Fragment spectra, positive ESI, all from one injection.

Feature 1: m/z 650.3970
peakList = [(87.0441, 0.407, "C4H7O2+"), (89.0597, 0.981, "C4H9O2+"), (103.0389, 1.000, "C4H7O3+"), (107.0702, 0.041, "C4H11O3+"), (113.0597, 0.094, "C6H9O2+"), (131.0703, 0.119, "C6H11O3+"), (133.0859, 0.660), (147.0652, 0.126, "C6H11O4+"), (163.0965, 0.037), (175.0964, 0.051, "C8H15O4+"), (177.1120, 0.168, "C8H17O4+"), (191.0912, 0.059, "C8H15O5+"), (235.1178, 0.051, "C10H19O6+"), (447.3461, 0.047)]
ID: Ion C28H60NO15+, likely [M+NH4]+ of C28H56O15; structure open. RT 3.1 min.
Candidates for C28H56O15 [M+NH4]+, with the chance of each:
0.06 CCOC(=O)COCCOCCOCCOCCOCCOCCOCCOCCOCCOCCOCCOCCO (in silico)
0.04 COC(=O)CCOCCOCCOCCOCCOCCOCCOCCOCCOCCOCCOCCOCCO
0.90 none of these

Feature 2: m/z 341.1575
peakList = [(79.0545, 0.032, "C6H7+"), (81.0700, 0.127, "C6H9+"), (85.0649, 0.027, "C5H9O+"), (93.0698, 0.043, "C7H9+"), (95.0855, 0.023, "C7H11+"), (121.1012, 0.054, "C9H13+"), (139.1118, 0.037, "C9H15O+"), (141.0908, 0.034, "C8H13O2+"), (221.1153, 0.038, "C11H18NaO3+"), (277.0777, 0.029), (281.1355, 0.272, "C13H22NaO5+"), (282.1392, 0.022), (295.0877, 0.060), (341.1573, 1.000, "precursor")]
ID: Ion C15H26NaO7+, likely [M+Na]+ of C15H26O7; structure open. RT 3.9 min.

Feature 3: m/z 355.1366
peakList = [(71.0495, 0.098, "C4H7O+"), (81.0698, 0.056, "C6H9+"), (89.0597, 0.050, "C4H9O2+"), (91.0542, 0.169, "C7H7+"), (93.0699, 0.618, "C7H9+"), (95.0492, 0.040, "C6H7O+"), (121.0647, 0.046, "C8H9O+"), (133.0645, 0.049, "C9H9O+"), (135.1165, 0.052, "C10H15+"), (235.1305, 0.049, "C12H20NaO3+"), (294.1402, 0.045), (295.1147, 0.500, "C13H20NaO6+"), (295.1506, 0.181), (355.1364, 1.000, "precursor")]
ID: Ion C15H24NaO8+, likely [M+Na]+ of C15H24O8; structure open. RT 4.1 min.

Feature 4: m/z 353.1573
peakList = [(81.0700, 0.040, "C6H9+"), (91.0542, 0.042, "C7H7+"), (93.0699, 0.257, "C7H9+"), (97.0648, 0.031, "C6H9O+"), (105.0699, 0.038, "C8H9+"), (107.0854, 0.031, "C8H11+"), (109.1011, 0.015), (133.1012, 0.145), (151.1118, 0.115, "C10H15O+"), (211.1328, 0.044, "C12H19O3+"), (233.1147, 0.091, "C12H18NaO3+"), (293.1355, 0.557, "C14H22NaO5+"), (294.1388, 0.042), (353.1572, 1.000, "precursor")]
ID: Ion C16H26NaO7+, likely [M+Na]+ of C16H26O7; structure open. RT 4.2 min.

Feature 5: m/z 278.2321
peakList = [(56.0499, 0.014, "C3H6N+"), (58.0656, 0.035, "C3H8N+"), (74.0602, 0.029, "C3H8NO+"), (86.0601, 0.040, "C4H8NO+"), (88.0757, 0.052, "C4H10NO+"), (104.0705, 0.026, "C4H10NO2+"), (132.1020, 0.018, "C6H14NO2+"), (166.1074, 0.042, "C6H16NO4+"), (186.1852, 0.323, "C11H24NO+"), (187.1884, 0.018), (230.2114, 0.116, "C13H28NO2+"), (236.9489, 0.016), (260.2220, 0.014, "C14H30NO3+"), (278.2321, 1.000, "precursor")]
ID: Composition C14H32NO4+; not identified further. RT 3.7 min.

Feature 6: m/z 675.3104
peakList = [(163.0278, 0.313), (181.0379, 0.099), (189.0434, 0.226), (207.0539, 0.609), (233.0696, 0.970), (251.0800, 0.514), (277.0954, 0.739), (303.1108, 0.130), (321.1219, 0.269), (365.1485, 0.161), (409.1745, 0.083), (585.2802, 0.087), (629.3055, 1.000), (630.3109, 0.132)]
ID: No confident match or formula. RT 3.1 min.

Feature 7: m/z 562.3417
peakList = [(59.0495, 0.065, "C3H7O+"), (87.0441, 0.538, "C4H7O2+"), (89.0597, 1.000, "C4H9O2+"), (103.0386, 0.062, "C4H7O3+"), (103.0752, 0.072, "C5H11O2+"), (113.0593, 0.067, "C6H9O2+"), (131.0701, 0.122, "C6H11O3+"), (133.0858, 0.589), (138.0552, 0.026), (175.0956, 0.054, "C8H15O4+"), (177.1129, 0.128, "C8H17O4+"), (337.1687, 0.061), (447.3446, 0.020), (459.2787, 0.084, "C20H43O11+")]
ID: Ion C24H52NO13+, likely [M+NH4]+ of C24H48O13; structure open. RT 3.1 min.
Candidates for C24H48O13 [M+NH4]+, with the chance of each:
0.40 COC(=O)CCOCCOCCOCCOCCOCCOCCOCCOCCOCCOCCO
0.04 O=C(O)CCCOCCOCCOCCOCCOCCOCCOCCOCCOCCOCCO (in silico)
0.56 none of these

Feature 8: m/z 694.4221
peakList = [(87.0441, 1.000, "C4H7O2+"), (89.0597, 0.283, "C4H9O2+"), (131.0703, 0.049, "C6H11O3+"), (133.0859, 0.160), (177.1122, 0.036), (219.1228, 0.027)]
ID: Ion C30H64NO16+, likely [M+NH4]+ of C30H60O16; structure open. RT 3.5 min.
Candidates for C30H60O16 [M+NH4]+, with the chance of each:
0.18 CC(=O)OCCOCCOCCOCCOCCOCCOCCOCCOCCOCCOCCOCCOCCOCCO (in silico)
0.82 none of these

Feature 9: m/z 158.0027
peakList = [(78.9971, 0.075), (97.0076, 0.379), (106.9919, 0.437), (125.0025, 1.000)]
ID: Not annotated. RT 3.1 min.

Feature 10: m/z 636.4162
peakList = [(87.0441, 0.122, "C4H7O2+"), (89.0597, 1.000, "C4H9O2+"), (131.0702, 0.046, "C6H11O3+"), (133.0859, 0.625), (175.0964, 0.024), (177.1121, 0.174, "C8H17O4+"), (221.1386, 0.027), (591.3580, 0.020)]
ID: Ion C28H62NO14+, likely [M+NH4]+ of C28H58O14; structure open. RT 3.1 min.
Candidates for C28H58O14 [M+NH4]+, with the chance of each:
0.19 CCOCCOCCOCCOCCOCCOCCOCCOCCOCCOCCOCCOCCOCCO
0.13 OCCOCCOCCOCCOCCOCCOCCCCOCCOCCOCCOCCOCCOCCO (in silico)
0.68 none of these

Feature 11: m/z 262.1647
peakList = [(67.0545, 0.045, "C5H7+"), (79.0544, 0.036), (81.0700, 0.140, "C6H9+"), (90.9766, 0.042), (107.0855, 0.131, "C8H11+"), (125.0961, 1.000, "C8H13O+"), (126.0994, 0.038), (143.1067, 0.052, "C8H15O2+"), (175.0277, 0.106), (183.0776, 0.068), (185.1172, 0.437, "C10H17O3+"), (193.0378, 0.040), (200.2008, 0.041), (244.9359, 0.119)]
ID: Ion C12H24NO5+, likely [M+NH4]+ of C12H20O5; structure open. RT 3.7 min.
Candidates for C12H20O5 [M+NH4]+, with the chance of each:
0.05 (4-acetyloxy-3,6-dimethyloxan-2-yl)methyl acetate, CC(=O)OCC1OC(C)CC(OC(C)=O)C1C
0.05 [(3S,4R)-6-acetyloxy-3,4-dimethyloxan-2-yl]methyl acetate, CC(=O)OCC1OC(OC(C)=O)CC(C)C1C
0.04 [(4S,5R)-2-acetyloxy-4,5,6-trimethyloxan-3-yl] acetate, CC(=O)OC1OC(C)C(C)C(C)C1OC(C)=O
0.86 none of these

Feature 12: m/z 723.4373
peakList = [(73.0651, 0.027), (87.0441, 0.229, "C4H7O2+"), (89.0597, 1.000, "C4H9O2+ from *CCOCCO"), (103.0389, 0.054, "C4H7O3+"), (107.0703, 0.022), (117.0909, 0.025), (131.0704, 0.051, "C6H11O3+"), (133.0858, 0.576), (175.0965, 0.021), (177.1121, 0.113, "C8H17O4+ from *CCOCCOCCOCCO"), (447.3477, 0.026)]
ID: [M+H]+ of C32H66O17: HO-PEG16-OH, OCCOCCOCCOCCOCCOCCOCCOCCOCCOCCOCCOCCOCCOCCOCCOCCO. RT 3.3 min.
Candidates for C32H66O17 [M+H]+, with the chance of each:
0.95 HO-PEG16-OH, OCCOCCOCCOCCOCCOCCOCCOCCOCCOCCOCCOCCOCCOCCOCCOCCO
0.05 none of these

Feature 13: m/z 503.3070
peakList = [(73.0286, 0.891), (73.0650, 0.020), (87.0441, 0.071, "C4H7O2+"), (89.0597, 1.000, "C4H9O2+"), (117.0546, 0.029), (131.0704, 0.027, "C6H11O3+"), (133.0859, 0.611), (177.1121, 0.148, "C8H17O4+"), (205.1070, 0.070), (221.1385, 0.022, "C10H21O5+"), (459.2794, 0.043), (487.2742, 0.021)]
ID: [M+H]+ of C22H46O12. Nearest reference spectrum undecaethylene glycol, C(COCCOCCOCCOCCOCCOCCO)OCCOCCOCCOCCO; the fit is partial, so an isomer is as likely. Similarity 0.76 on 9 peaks. RT 3.1 min.

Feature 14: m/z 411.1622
peakList = [(79.0544, 0.055, "C6H7+"), (89.0597, 0.052, "C4H9O2+"), (91.0542, 0.056, "C7H7+"), (95.0491, 0.138, "C6H7O+"), (105.0699, 0.060, "C8H9+"), (107.0855, 0.173, "C8H11+"), (131.0855, 0.391, "C10H11+"), (149.0961, 0.384, "C10H13O+"), (199.1328, 0.406, "C11H19O3+"), (200.1362, 0.074), (231.0992, 0.116, "C12H16NaO3+"), (291.1198, 0.386, "C14H20NaO5+"), (351.1416, 0.686, "C16H24NaO7+"), (411.1621, 1.000, "precursor")]
ID: Ion C18H28NaO9+, likely [M+Na]+ of C18H28O9; structure open. RT 4.1 min.
Candidates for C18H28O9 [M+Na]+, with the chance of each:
0.09 CC(=O)OCC(OC(C)=O)C1(C)CCC(C(C)(COC(C)=O)OC(C)=O)O1
0.03 CC(=O)OCC(C)C(OC(C)=O)C1OC(OC(C)=O)CC(OC(C)=O)C1C
0.88 none of these

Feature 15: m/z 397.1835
peakList = [(59.0496, 0.051, "C3H7O+"), (89.0596, 0.090, "C4H9O2+"), (93.0699, 0.040, "C7H9+"), (107.0854, 0.041, "C8H11+"), (133.0857, 0.045), (141.0910, 0.045, "C8H13O2+"), (159.1170, 0.041, "C12H15+"), (195.1377, 0.042, "C12H19O2+"), (215.1283, 0.049, "C11H19O4+"), (277.1406, 0.193, "C14H22NaO4+"), (337.1618, 0.561, "C16H26NaO6+"), (338.1660, 0.052), (378.8700, 0.056), (397.1829, 1.000, "precursor")]
ID: Ion C18H30NaO8+, likely [M+Na]+ of C18H30O8; structure open. RT 3.8 min.

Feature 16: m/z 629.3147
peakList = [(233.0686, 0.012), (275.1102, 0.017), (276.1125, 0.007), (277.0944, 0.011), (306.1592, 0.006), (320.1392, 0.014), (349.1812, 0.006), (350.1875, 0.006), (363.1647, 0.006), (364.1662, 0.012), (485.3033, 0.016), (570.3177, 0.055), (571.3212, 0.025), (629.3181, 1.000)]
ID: Not annotated. RT 3.1 min.

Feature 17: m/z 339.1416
peakList = [(79.0544, 0.097, "C6H7+"), (81.0700, 0.021), (89.0596, 0.024), (93.0699, 0.031), (95.0854, 0.055, "C7H11+"), (109.1012, 0.024), (119.0855, 0.070, "C9H11+"), (137.0960, 0.241, "C9H13O+"), (197.1171, 0.095, "C11H17O3+"), (219.0991, 0.173, "C11H16NaO3+"), (279.1198, 1.000, "C13H20NaO5+"), (279.1539, 0.057), (280.1234, 0.054), (339.1416, 0.977, "precursor")]
ID: Ion C15H24NaO7+, likely [M+Na]+ of C15H24O7; structure open. RT 3.8 min.
Candidates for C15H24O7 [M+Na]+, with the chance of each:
0.09 CC(=O)OCC(OC(C)=O)C1(C)CCC(C(C)OC(C)=O)O1
0.08 CC(=O)OC(C)C1OC(OC(C)=O)C(OC(C)=O)C(C)C1C
0.07 CC(=O)OCC1CC(C)C(OC(C)=O)C(OC(C)=O)C(C)O1
0.04 CCC1OC(COC(C)=O)C(OC(C)=O)C(C)C1OC(C)=O
0.72 none of these

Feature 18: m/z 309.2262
peakList = [(57.0340, 0.065, "C3H5O+"), (59.0496, 1.000, "C3H7O+"), (117.0910, 0.220, "C6H13O2+"), (175.1330, 0.030), (258.9369, 0.022), (268.9211, 0.027), (286.9317, 0.149)]
ID: Ion C15H33O6+, likely [M+H]+ of C15H32O6; structure open. RT 3.4 min.
Candidates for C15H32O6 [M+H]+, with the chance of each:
0.28 PPG (5), CC(O)COC(C)COC(C)COC(C)COC(C)CO
0.08 CC(O)COCC(C)OC(C)COCC(C)OC(C)CO
0.04 CC(O)COC(C)COCC(C)OCC(C)OCC(C)O
0.03 OCCCOCCCOCCCOCCCOCCCO
0.57 none of these

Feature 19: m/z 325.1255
peakList = [(72.0810, 0.045), (81.0700, 0.089, "C6H9+"), (95.0855, 0.020), (123.0804, 0.302, "C8H11O+"), (183.1016, 0.074, "C10H15O3+"), (193.0835, 0.031, "C9H14NaO3+"), (195.1378, 0.014), (205.0836, 0.159, "C10H14NaO3+"), (265.1043, 0.513, "C12H18NaO5+"), (266.1077, 0.025), (285.0643, 0.017), (303.0741, 0.018), (308.2211, 0.064), (325.1255, 1.000, "precursor")]
ID: Ion C14H22NaO7+, likely [M+Na]+ of C14H22O7; structure open. RT 3.6 min.
Candidates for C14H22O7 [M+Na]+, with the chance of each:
0.19 (5,6-diacetyloxy-3,4-dimethyloxan-2-yl)methyl acetate, CC(=O)OCC1OC(OC(C)=O)C(OC(C)=O)C(C)C1C
0.07 CC(=O)OCC(OC(C)=O)C1CCC(C(C)OC(C)=O)O1
0.06 (3,6-diacetyloxy-4,5-dimethyloxan-2-yl)methyl acetate, CC(=O)OCC1OC(OC(C)=O)C(C)C(C)C1OC(C)=O
0.05 (3,4-diacetyloxy-5,6-dimethyloxan-2-yl)methyl acetate, CC(=O)OCC1OC(C)C(C)C(OC(C)=O)C1OC(C)=O
0.05 (3,5-diacetyloxy-4,6-dimethyloxan-2-yl)methyl acetate, CC(=O)OCC1OC(C)C(OC(C)=O)C(C)C1OC(C)=O
0.58 none of these

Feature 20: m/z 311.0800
peakList = [(92.0494, 0.219, "C6H6N+"), (108.0443, 0.298, "C6H6NO+"), (110.0600, 0.019, "C6H8NO+"), (127.0500, 0.021, "C5H7N2O2+"), (154.0613, 0.031, "C6H8N3O2+"), (155.0688, 0.048), (156.0113, 0.603, "C6H6NO2S+"), (156.0768, 0.709, "C6H10N3O2+"), (173.0583, 0.025), (218.0231, 0.117, "C6H8N3O4S+"), (230.0797, 0.027), (236.0332, 0.016), (245.1030, 0.180, "C12H13N4O2+"), (311.0801, 1.000, "precursor")]
ID: C12H14N4O4S, seen as [M+H]+. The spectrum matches Sulfadimethoxine, COc1nc(NS(=O)(=O)c2ccc(N)cc2)cc(OC)n1 (MSI level 2). The isomer Sulfadoxine (COc1ncnc(NS(=O)(=O)c2ccc(N)cc2)c1OC) fits about as well. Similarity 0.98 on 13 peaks. RT 3.6 min.

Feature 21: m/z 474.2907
peakList = [(87.0441, 1.000, "C4H7O2+"), (88.0474, 0.024), (89.0597, 0.197, "C4H9O2+"), (131.0702, 0.032), (133.0859, 0.121), (177.1121, 0.037), (219.1228, 0.023)]
ID: Ion C20H44NO11+, likely [M+NH4]+ of C20H40O11; structure open. RT 3.1 min.
Candidates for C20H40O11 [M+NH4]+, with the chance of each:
0.23 CC(=O)OCCOCCOCCOCCOCCOCCOCCOCCOCCO (in silico)
0.77 none of these

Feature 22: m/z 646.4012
peakList = [(73.0286, 0.029), (87.0441, 0.061, "C4H7O2+"), (89.0597, 0.359, "C4H9O2+"), (97.1011, 0.057, "C7H13+"), (125.0961, 0.072, "C8H13O+"), (133.0859, 0.195), (177.1124, 0.054, "C8H17O4+"), (197.1172, 0.030), (215.1280, 1.000, "C11H19O4+"), (216.1316, 0.056), (241.1439, 0.025), (259.1537, 0.182, "C13H23O5+"), (303.1795, 0.111, "C15H27O6+"), (347.2068, 0.038)]
ID: Ion C29H60NO14+, likely [M+NH4]+ of C29H56O14; structure open. RT 4.2 min.
Candidates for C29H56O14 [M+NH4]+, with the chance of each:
0.16 O=C(O)CCCCCCCC(=O)OCCOCCOCCOCCOCCOCCOCCOCCOCCOCCO (in silico)
0.84 none of these

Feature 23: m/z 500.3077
peakList = [(73.0286, 0.034), (83.0856, 0.068, "C6H11+"), (87.0440, 0.046, "C4H7O2+"), (89.0597, 0.258, "C4H9O2+"), (99.0441, 0.026), (111.0803, 0.028), (133.0859, 0.129), (183.1018, 0.043, "C10H15O3+"), (201.1120, 1.000, "C10H17O4+"), (202.1157, 0.046), (245.1382, 0.207, "C12H21O5+"), (289.1642, 0.104), (333.1904, 0.049), (465.2691, 0.059, "C22H41O10+")]
ID: Ion C22H46NO11+, likely [M+NH4]+ of C22H42O11; structure open. RT 3.7 min.

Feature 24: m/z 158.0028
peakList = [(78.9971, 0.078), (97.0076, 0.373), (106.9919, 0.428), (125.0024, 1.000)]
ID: Unknown. RT 3.6 min.

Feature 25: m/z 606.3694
peakList = [(87.0440, 1.000, "C4H7O2+"), (89.0596, 0.268, "C4H9O2+"), (131.0702, 0.038), (133.0858, 0.145), (177.1120, 0.035), (219.1227, 0.023)]
ID: Ion C26H56NO14+, likely [M+NH4]+ of C26H52O14; structure open. RT 3.4 min.
Candidates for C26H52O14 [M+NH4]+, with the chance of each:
0.23 CC(=O)OCCOCCOCCOCCOCCOCCOCCOCCOCCOCCOCCOCCO (in silico)
0.77 none of these

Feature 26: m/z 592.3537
peakList = [(73.0286, 1.000, "C3H5O2+"), (73.0650, 0.022), (87.0441, 0.073, "C4H7O2+"), (89.0597, 0.714, "C4H9O2+"), (117.0545, 0.035), (131.0701, 0.024), (133.0858, 0.410), (177.1120, 0.109, "C8H17O4+"), (205.1069, 0.072, "C9H17O5+")]
ID: Ion C25H54NO14+, likely [M+NH4]+ of C25H50O14; structure open. RT 3.2 min.
Candidates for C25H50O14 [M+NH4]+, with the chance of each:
0.19 O=COCCOCCOCCOCCOCCOCCOCCOCCOCCOCCOCCOCCO (in silico)
0.05 COC(=O)COCCOCCOCCOCCOCCOCCOCCOCCOCCOCCOCCO
0.04 O=C(O)CCOCCOCCOCCOCCOCCOCCOCCOCCOCCOCCOCCO
0.72 none of these

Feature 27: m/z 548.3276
peakList = [(73.0286, 1.000, "C3H5O2+"), (73.0650, 0.023), (87.0441, 0.089, "C4H7O2+"), (89.0597, 0.768, "C4H9O2+"), (117.0545, 0.040, "C5H9O3+"), (131.0702, 0.025), (133.0858, 0.468), (161.0807, 0.022), (177.1121, 0.125, "C8H17O4+"), (205.1071, 0.067, "C9H17O5+"), (503.3052, 0.022)]
ID: Ion C23H50NO13+, likely [M+NH4]+ of C23H46O13; structure open. Likely class: Carboxylic acids and derivatives. RT 3.2 min.
Candidates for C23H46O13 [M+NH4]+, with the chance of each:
0.20 O=COCCOCCOCCOCCOCCOCCOCCOCCOCCOCCOCCO (in silico)
0.80 none of these

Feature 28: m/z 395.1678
peakList = [(73.0650, 0.081, "C4H9O+"), (89.0597, 0.573, "C4H9O2+"), (105.0698, 0.098, "C8H9+"), (133.0859, 0.264), (133.1008, 0.086), (175.1115, 0.092, "C12H15O+"), (177.1121, 0.108, "C8H17O4+"), (193.1223, 1.000, "C12H17O2+"), (194.1260, 0.074), (253.1432, 0.230, "C14H21O4+"), (275.1251, 0.243, "C14H20NaO4+"), (335.1463, 0.968, "C16H24NaO6+"), (349.0630, 0.206), (395.1658, 0.641, "precursor")]
ID: Ion C18H28NaO8+, likely [M+Na]+ of C18H28O8; structure open. RT 3.7 min.

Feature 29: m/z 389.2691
peakList = [(73.0287, 0.104, "C3H5O2+"), (87.0442, 0.112, "C4H7O2+"), (89.0598, 1.000), (95.0851, 0.087, "C7H11+"), (121.1008, 0.077, "C9H13+"), (133.0859, 0.493), (157.1015, 0.106, "C12H13+"), (177.1124, 0.173), (335.2360, 0.101, "C24H31O+"), (347.8990, 0.083), (353.2484, 0.340, "C24H33O2+"), (365.9093, 0.094), (371.2029, 0.659), (371.2568, 0.191, "C24H35O3+")]
ID: Composition C24H37O4+; not identified further. RT 4.0 min.

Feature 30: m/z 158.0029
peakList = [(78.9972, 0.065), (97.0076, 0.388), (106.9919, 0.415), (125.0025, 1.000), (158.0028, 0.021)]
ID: No annotation. RT 4.1 min.

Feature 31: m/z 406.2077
peakList = [(79.0545, 0.050, "C6H7+"), (89.0597, 0.124, "C4H9O2+"), (91.0541, 0.075, "C7H7+"), (93.0698, 0.048, "C7H9+"), (95.0491, 0.189, "C6H7O+"), (105.0699, 0.130, "C8H9+"), (107.0855, 0.308, "C8H11+"), (121.1011, 0.048, "C9H13+"), (131.0856, 0.956, "C10H11+"), (133.0859, 0.057), (149.0962, 1.000, "C10H13O+"), (150.0997, 0.049), (209.1172, 0.126, "C12H17O3+"), (269.1380, 0.225, "C14H21O5+")]
ID: Ion C18H32NO9+, likely [M+NH4]+ of C18H28O9; structure open. RT 4.1 min.
Candidates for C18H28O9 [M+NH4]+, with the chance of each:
0.11 CC(=O)OCC(OC(C)=O)C1(C)CCC(C(C)(COC(C)=O)OC(C)=O)O1
0.89 none of these

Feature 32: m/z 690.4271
peakList = [(87.0441, 0.037), (89.0597, 0.309, "C4H9O2+"), (97.1012, 0.053, "C7H13+"), (99.0440, 0.024), (125.0960, 0.064, "C8H13O+"), (133.0859, 0.174), (177.1121, 0.038), (197.1170, 0.028), (215.1279, 1.000, "C11H19O4+"), (216.1313, 0.055), (241.1434, 0.025), (259.1536, 0.173, "C13H23O5+"), (303.1795, 0.107, "C15H27O6+"), (347.2068, 0.039)]
ID: Ion C31H64NO15+, likely [M+NH4]+ of C31H60O15; structure open. RT 4.2 min.
Candidates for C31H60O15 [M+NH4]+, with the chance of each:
0.20 O=C(O)CCCCCCCC(=O)OCCOCCOCCOCCOCCOCCOCCOCCOCCOCCOCCO (in silico)
0.80 none of these

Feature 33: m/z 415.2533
peakList = [(73.0287, 0.030), (87.0441, 0.080, "C4H7O2+"), (89.0597, 1.000, "C4H9O2+"), (90.0630, 0.031), (107.0702, 0.028, "C4H11O3+"), (131.0704, 0.020, "C6H11O3+"), (133.0859, 0.538), (134.0890, 0.021), (177.1121, 0.123, "C8H17O4+"), (348.1599, 0.022)]
ID: [M+H]+ of C18H38O10. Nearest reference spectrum Nonaethylene glycol, OCCOCCOCCOCCOCCOCCOCCOCCOCCO; the fit is partial, so an isomer is as likely. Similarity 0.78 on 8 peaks. RT 3.1 min.

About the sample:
Organism: Homo sapiens
MS platform: Q Exactive
Study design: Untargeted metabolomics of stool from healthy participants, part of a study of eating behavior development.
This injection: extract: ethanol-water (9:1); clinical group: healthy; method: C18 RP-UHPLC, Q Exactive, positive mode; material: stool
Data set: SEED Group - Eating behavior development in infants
Tags: Metabolomics
Accession: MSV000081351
